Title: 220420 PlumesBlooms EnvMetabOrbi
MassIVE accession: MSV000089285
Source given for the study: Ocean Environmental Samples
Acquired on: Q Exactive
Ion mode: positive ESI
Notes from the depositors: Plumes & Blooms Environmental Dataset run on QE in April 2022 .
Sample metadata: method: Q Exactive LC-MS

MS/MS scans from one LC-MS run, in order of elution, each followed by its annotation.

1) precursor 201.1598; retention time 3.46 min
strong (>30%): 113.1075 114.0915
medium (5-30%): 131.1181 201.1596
C10H21N2O2+; most likely C10H20N2O2 as [M+H]+. No structure assigned.
Annotated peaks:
  113.1075 C6H13N2+ loss of C4H8O2
  114.0915 C6H12NO+ loss of C4H9NO
  131.1181 C6H15N2O+ loss of C4H6O
  201.1596 C10H21N2O2+ precursor

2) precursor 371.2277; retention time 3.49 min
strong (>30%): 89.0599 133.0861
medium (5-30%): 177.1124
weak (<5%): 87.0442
The ion is C16H35O9+. Likely class: Organooxygen compounds.
Annotated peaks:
  87.0442 C4H7O2+
  89.0599 C4H9O2+
  133.0861 C6H13O3+
  177.1124 C8H17O4+

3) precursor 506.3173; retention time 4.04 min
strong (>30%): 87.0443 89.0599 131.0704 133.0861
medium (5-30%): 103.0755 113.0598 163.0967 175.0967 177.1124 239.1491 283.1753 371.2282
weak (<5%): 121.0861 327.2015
C21H48NO12+; most likely C21H44O12 as [M+NH4]+. No structure assigned. Likely class: Organooxygen compounds.
Annotated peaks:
  87.0443 C4H7O2+
  89.0599 C4H9O2+
  103.0755 C5H11O2+
  113.0598 C6H9O2+
  121.0861 C5H13O3+
  131.0704 C6H11O3+
  133.0861 C6H13O3+
  163.0967 C7H15O4+
  175.0967 C8H15O4+
  177.1124 C8H17O4+
  239.1491 C10H23O6+
  283.1753 C12H27O7+
  327.2015 C14H31O8+
  371.2282 C16H35O9+

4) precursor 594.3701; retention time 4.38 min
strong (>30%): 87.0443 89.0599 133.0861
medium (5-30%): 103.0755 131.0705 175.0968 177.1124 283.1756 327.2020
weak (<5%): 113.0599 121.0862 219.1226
C25H56NO14+; most likely C25H52O14 as [M+NH4]+. No structure assigned.
Annotated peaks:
  87.0443 C4H7O2+
  89.0599 C4H9O2+
  103.0755 C5H11O2+
  113.0599 C6H9O2+
  121.0862 C5H13O3+
  131.0705 C6H11O3+
  133.0861 C6H13O3+
  175.0968 C8H15O4+
  177.1124 C8H17O4+
  219.1226 C10H19O5+
  283.1756 C12H27O7+
  327.2020 C14H31O8+

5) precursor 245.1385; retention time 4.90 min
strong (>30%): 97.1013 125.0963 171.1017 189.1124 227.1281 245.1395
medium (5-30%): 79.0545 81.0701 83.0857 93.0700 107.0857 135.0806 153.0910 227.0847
Level 3: related to the [M+H]+ ion of Diethyl 2-methyl-3-oxosuccinate, CCOC(=O)C(=O)C(C)C(=O)OCC, with +C3H6 (+42.0470 Da). So [M+H]+ of C12H20O5. Treat the relationship as a lead only.
Annotated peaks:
  79.0545 C6H7+
  81.0701 C6H9+
  83.0857 C6H11+
  93.0700 C7H9+
  97.1013 C7H13+
  107.0857 C8H11+
  125.0963 C8H13O+
  135.0806 C9H11O+
  153.0910 C9H13O2+ loss of C3H8O3
  171.1017 C9H15O3+ loss of C3H6O2
  189.1124 C9H17O4+ loss of C3H4O
  245.1395 C12H21O5+ precursor

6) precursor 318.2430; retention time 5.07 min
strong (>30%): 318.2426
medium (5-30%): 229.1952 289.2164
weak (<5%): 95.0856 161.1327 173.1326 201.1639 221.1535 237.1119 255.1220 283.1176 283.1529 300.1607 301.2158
The ion is C20H32NO2+.
Annotated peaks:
  95.0856 C7H11+
  161.1327 C12H17+
  173.1326 C13H17+
  201.1639 C15H21+
  221.1535 C14H21O2+ loss of C6H11N
  229.1952 C17H25+ loss of C3H7NO2
  289.2164 C19H29O2+ loss of CH3N
  301.2158 C20H29O2+ loss of NH3
  318.2426 C20H32NO2+ precursor

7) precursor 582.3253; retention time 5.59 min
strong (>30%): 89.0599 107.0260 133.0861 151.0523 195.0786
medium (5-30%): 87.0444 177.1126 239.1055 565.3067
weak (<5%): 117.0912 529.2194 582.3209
C24H53ClNO12+; most likely C24H49ClO12 as [M+NH4]+. No structure assigned. Likely class: Organooxygen compounds.
Chance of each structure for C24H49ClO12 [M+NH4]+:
  OCCOCCOCCOCCOCCOCCOCCOCCOCCOCCOCCOCCCl 0.47
  none of these 0.53
Annotated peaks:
  87.0444 C4H7O2+
  89.0599 C4H9O2+
  107.0260 C4H8ClO+
  117.0912 C6H13O2+
  133.0861 C6H13O3+
  151.0523 C6H12ClO2+
  177.1126 C8H17O4+
  195.0786 C8H16ClO3+
  239.1055 C10H20ClO4+
  582.3209 C24H53ClNO12+ precursor

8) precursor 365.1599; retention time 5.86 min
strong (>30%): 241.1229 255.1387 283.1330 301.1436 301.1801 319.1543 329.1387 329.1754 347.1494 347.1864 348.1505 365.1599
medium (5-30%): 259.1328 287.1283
The ion is C19H25O7+.
Annotated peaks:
  241.1229 C16H17O2+
  255.1387 C17H19O2+
  259.1328 C16H19O3+
  283.1330 C18H19O3+ loss of CH6O4
  287.1283 C17H19O4+ loss of C2H6O3
  301.1436 C18H21O4+ loss of CH2O2 + H2O
  319.1543 C18H23O5+ loss of CH2O2
  329.1387 C19H21O5+ loss of 2 H2O
  347.1494 C19H23O6+ loss of H2O
  365.1599 C19H25O7+ precursor

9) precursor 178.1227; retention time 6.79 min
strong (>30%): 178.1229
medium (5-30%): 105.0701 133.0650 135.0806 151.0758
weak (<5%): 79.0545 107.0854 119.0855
The ion is C11H16NO+.
Annotated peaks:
  79.0545 C6H7+ loss of C5H9NO
  105.0701 C8H9+ loss of C3H7NO
  107.0854 C8H11+ loss of C3H5NO
  119.0855 C9H11+ loss of C2H5NO
  133.0650 C9H9O+ loss of C2H7N
  135.0806 C9H11O+ loss of C2H5N
  178.1229 C11H16NO+ precursor

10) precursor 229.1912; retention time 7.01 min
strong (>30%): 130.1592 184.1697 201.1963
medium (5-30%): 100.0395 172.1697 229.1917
C12H25N2O2+; most likely C12H24N2O2 as [M+H]+. No structure assigned.
Annotated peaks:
  100.0395 C4H6NO2+
  130.1592 C8H20N+ loss of C4H5NO2
  172.1697 C10H22NO+ loss of C2H3NO
  184.1697 C11H22NO+ loss of CH3NO
  201.1963 C11H25N2O+ loss of CO
  229.1917 C12H25N2O2+ precursor

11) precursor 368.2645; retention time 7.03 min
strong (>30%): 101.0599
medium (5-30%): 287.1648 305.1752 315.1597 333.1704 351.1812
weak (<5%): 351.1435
C17H38NO7+; most likely C17H34O7 as [M+NH4]+. No structure assigned.
Annotated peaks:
  101.0599 C5H9O2+

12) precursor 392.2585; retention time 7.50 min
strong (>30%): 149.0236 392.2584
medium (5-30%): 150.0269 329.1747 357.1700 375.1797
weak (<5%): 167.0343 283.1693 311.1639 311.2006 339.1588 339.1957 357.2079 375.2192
No annotation.

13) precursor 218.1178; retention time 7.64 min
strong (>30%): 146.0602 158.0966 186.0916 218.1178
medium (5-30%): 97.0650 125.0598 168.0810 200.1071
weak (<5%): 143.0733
C13H16NO2+; most likely C13H15NO2 as [M+H]+. No structure assigned.
Annotated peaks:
  97.0650 C6H9O+
  125.0598 C7H9O2+ loss of C6H7N
  146.0602 C9H8NO+ loss of C4H8O
  158.0966 C11H12N+ loss of C2H4O2
  168.0810 C12H10N+ loss of CH6O2
  186.0916 C12H12NO+ loss of CH4O
  200.1071 C13H14NO+ loss of H2O
  218.1178 C13H16NO2+ precursor

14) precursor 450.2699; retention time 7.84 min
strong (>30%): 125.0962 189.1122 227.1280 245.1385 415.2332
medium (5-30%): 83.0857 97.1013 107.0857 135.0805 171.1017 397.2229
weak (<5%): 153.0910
Best ion formula, uncertain: C21H40NO9+.
Annotated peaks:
  83.0857 C6H11+
  97.1013 C7H13+
  107.0857 C8H11+
  125.0962 C8H13O+
  135.0805 C9H11O+
  153.0910 C9H13O2+
  171.1017 C9H15O3+
  189.1122 C9H17O4+
  227.1280 C12H19O4+
  245.1385 C12H21O5+
  397.2229 C21H33O7+ loss of 2 H2O + NH3
  415.2332 C21H35O8+ loss of H2O + NH3

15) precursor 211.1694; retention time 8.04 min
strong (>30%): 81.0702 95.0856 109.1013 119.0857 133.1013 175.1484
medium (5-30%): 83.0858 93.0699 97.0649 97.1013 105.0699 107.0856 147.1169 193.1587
The ion is C13H23O2+.
Annotated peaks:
  81.0702 C6H9+
  83.0858 C6H11+
  93.0699 C7H9+
  95.0856 C7H11+
  97.0649 C6H9O+
  97.1013 C7H13+
  105.0699 C8H9+
  107.0856 C8H11+
  109.1013 C8H13+
  133.1013 C10H13+ loss of C3H10O2
  147.1169 C11H15+ loss of C2H8O2
  175.1484 C13H19+ loss of 2 H2O
  193.1587 C13H21O+ loss of H2O

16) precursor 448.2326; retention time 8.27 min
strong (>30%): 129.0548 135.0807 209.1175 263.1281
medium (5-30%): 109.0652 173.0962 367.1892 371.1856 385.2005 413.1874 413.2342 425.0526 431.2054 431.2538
C24H34NO7+; most likely C24H30O7 as [M+NH4]+. No structure assigned. Likely class: Benzene and substituted derivatives.
Chance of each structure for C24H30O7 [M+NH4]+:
  C=CC(=O)OCC(O)COc1ccc(C(C)(C)c2ccc(OCC(O)CO)cc2)cc1 (in silico) 0.16
  none of these 0.84
Annotated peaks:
  109.0652 C7H9O+
  129.0548 C6H9O3+
  135.0807 C9H11O+
  173.0962 C12H13O+
  209.1175 C12H17O3+
  263.1281 C15H19O4+
  371.1856 C22H27O5+ loss of C2H7NO2
  385.2005 C23H29O5+ loss of CH5NO2

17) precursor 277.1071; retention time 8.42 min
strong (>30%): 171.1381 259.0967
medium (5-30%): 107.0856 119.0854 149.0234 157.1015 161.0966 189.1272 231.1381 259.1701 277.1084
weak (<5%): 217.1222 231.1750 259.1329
C15H17O5+; most likely C15H16O5 as [M+H]+. No structure assigned.
Annotated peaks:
  107.0856 C8H11+
  119.0854 C9H11+
  149.0234 C8H5O3+
  157.1015 C12H13+
  161.0966 C11H13O+
  189.1272 C13H17O+ loss of C2O4
  259.0967 C15H15O4+ loss of H2O
  277.1084 C15H17O5+ precursor

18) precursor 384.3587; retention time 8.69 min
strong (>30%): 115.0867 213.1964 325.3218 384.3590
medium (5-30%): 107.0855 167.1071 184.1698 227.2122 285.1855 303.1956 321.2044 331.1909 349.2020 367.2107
C22H46N3O2+; most likely C22H45N3O2 as [M+H]+. No structure assigned.
Annotated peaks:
  107.0855 C8H11+
  115.0867 C5H11N2O+
  167.1071 C10H15O2+
  184.1698 C11H22NO+
  213.1964 C12H25N2O+
  227.2122 C13H27N2O+
  325.3218 C20H41N2O+ loss of C2H5NO
  384.3590 C22H46N3O2+ precursor

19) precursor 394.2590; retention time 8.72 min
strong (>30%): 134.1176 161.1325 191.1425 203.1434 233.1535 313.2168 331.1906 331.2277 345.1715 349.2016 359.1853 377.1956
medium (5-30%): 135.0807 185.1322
The ion is C22H36NO5+.
Annotated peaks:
  135.0807 C9H11O+
  161.1325 C12H17+
  185.1322 C14H17+
  191.1425 C13H19O+
  203.1434 C14H19O+
  233.1535 C15H21O2+
  313.2168 C21H29O2+ loss of CH7NO3
  331.1906 C20H27O4+ loss of C2H9NO
  331.2277 C21H31O3+ loss of CH5NO2
  349.2016 C20H29O5+ loss of C2H7N

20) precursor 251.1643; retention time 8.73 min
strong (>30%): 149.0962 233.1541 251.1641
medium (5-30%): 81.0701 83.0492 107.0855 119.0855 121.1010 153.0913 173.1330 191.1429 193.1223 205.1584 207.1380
Level 3: related to the [M+H-H2O]+ ion of Walleminone, C=C1CC(O)C(O)C(C)C(=O)CC2C1CC2(C)C, with +O (+15.9949 Da). That gives C15H23O3+. The formula is firmer than the structure.
Annotated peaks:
  81.0701 C6H9+
  83.0492 C5H7O+
  107.0855 C8H11+
  119.0855 C9H11+
  121.1010 C9H13+
  149.0962 C10H13O+
  153.0913 C9H13O2+ loss of C6H10O
  173.1330 C13H17+ loss of C2H6O3
  191.1429 C13H19O+ loss of C2H4O2
  193.1223 C12H17O2+ loss of C3H6O
  205.1584 C14H21O+ loss of CH2O2
  207.1380 C13H19O2+ loss of C2H4O
  233.1541 C15H21O2+ loss of H2O
  251.1641 C15H23O3+ precursor

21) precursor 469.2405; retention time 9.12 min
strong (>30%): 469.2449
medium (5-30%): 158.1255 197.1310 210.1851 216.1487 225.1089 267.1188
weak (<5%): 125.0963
Unassigned.

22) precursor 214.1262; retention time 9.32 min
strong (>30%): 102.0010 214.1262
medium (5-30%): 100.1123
Best structure, with high confidence: Octhilinone, CCCCCCCCn1sccc1=O (C11H19NOS, [M+H]+).
Chance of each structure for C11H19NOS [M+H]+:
  Octhilinone, CCCCCCCCn1sccc1=O 0.94
  none of these 0.06
Annotated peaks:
  100.1123 C6H14N+
  102.0010 C3H4NOS+
  214.1262 C11H20NOS+ precursor

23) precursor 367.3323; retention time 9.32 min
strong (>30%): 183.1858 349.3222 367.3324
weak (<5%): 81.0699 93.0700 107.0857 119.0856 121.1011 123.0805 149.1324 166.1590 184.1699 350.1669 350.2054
The ion is C22H43N2O2+.
Annotated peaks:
  81.0699 C6H9+
  93.0700 C7H9+
  107.0857 C8H11+
  119.0856 C9H11+
  121.1011 C9H13+
  123.0805 C8H11O+
  149.1324 C11H17+
  166.1590 C11H20N+
  183.1858 C11H23N2+
  184.1699 C11H22NO+
  349.3222 C22H41N2O+ loss of H2O
  367.3324 C22H43N2O2+ precursor

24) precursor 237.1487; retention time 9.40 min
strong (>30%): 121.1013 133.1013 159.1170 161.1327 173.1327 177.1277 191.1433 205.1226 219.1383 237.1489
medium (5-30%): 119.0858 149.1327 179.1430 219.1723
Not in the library, but it fragments like Damsin (C=C1C(=O)OC2C1CCC(C)C1CCC(=O)C12C) offset by -12.0000 = -C. So [M+H]+ of C14H20O3. Treat the relationship as a lead only.
Annotated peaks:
  119.0858 C9H11+
  121.1013 C9H13+
  133.1013 C10H13+
  149.1327 C11H17+ loss of C3H4O3
  159.1170 C12H15+ loss of C2H6O3
  161.1327 C12H17+ loss of C2H4O3
  173.1327 C13H17+ loss of CH2O2 + H2O
  177.1277 C12H17O+ loss of C2H4O2
  191.1433 C13H19O+ loss of CH2O2
  219.1383 C14H19O2+ loss of H2O
  237.1489 C14H21O3+ precursor

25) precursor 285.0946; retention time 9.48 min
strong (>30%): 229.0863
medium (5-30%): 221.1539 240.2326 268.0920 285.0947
Unassigned.

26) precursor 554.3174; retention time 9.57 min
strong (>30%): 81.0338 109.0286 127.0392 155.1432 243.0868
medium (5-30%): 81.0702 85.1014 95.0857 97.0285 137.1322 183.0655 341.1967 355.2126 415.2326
C25H48NO12+; most likely C25H44O12 as [M+NH4]+. No structure assigned. Likely class: Saccharolipids.
Annotated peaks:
  81.0338 C5H5O+
  81.0702 C6H9+
  85.1014 C6H13+
  95.0857 C7H11+
  97.0285 C5H5O2+
  109.0286 C6H5O2+
  127.0392 C6H7O3+
  137.1322 C10H17+
  155.1432 C10H19O+
  183.0655 C9H11O4+
  243.0868 C11H15O6+

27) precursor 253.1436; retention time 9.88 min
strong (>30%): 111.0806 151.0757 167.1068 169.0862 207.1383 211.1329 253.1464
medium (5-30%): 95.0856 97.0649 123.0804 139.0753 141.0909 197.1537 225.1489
Unassigned.

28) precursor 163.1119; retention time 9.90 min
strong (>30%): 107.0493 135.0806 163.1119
The ion is C11H15O+.
Annotated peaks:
  107.0493 C7H7O+ loss of C4H8
  135.0806 C9H11O+ loss of C2H4
  163.1119 C11H15O+ precursor

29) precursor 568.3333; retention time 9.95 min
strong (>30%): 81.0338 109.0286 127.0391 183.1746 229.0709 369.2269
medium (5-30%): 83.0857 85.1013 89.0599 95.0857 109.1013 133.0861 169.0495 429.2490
C26H50NO12+; most likely C26H46O12 as [M+NH4]+. No structure assigned. Likely class: Saccharolipids.
Annotated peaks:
  81.0338 C5H5O+
  83.0857 C6H11+
  85.1013 C6H13+
  89.0599 C4H9O2+
  95.0857 C7H11+
  109.0286 C6H5O2+
  109.1013 C8H13+
  127.0391 C6H7O3+
  133.0861 C6H13O3+
  169.0495 C8H9O4+
  183.1746 C12H23O+
  229.0709 C10H13O6+

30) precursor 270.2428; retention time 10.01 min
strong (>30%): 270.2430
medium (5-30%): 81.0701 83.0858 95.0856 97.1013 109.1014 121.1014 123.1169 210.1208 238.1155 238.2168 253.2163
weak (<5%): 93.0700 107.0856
The ion is C16H32NO2+.
Annotated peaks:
  81.0701 C6H9+
  83.0858 C6H11+
  93.0700 C7H9+
  95.0856 C7H11+
  97.1013 C7H13+
  107.0856 C8H11+
  109.1014 C8H13+
  121.1014 C9H13+
  123.1169 C9H15+
  238.2168 C15H28NO+ loss of CH4O
  253.2163 C16H29O2+ loss of NH3
  270.2430 C16H32NO2+ precursor
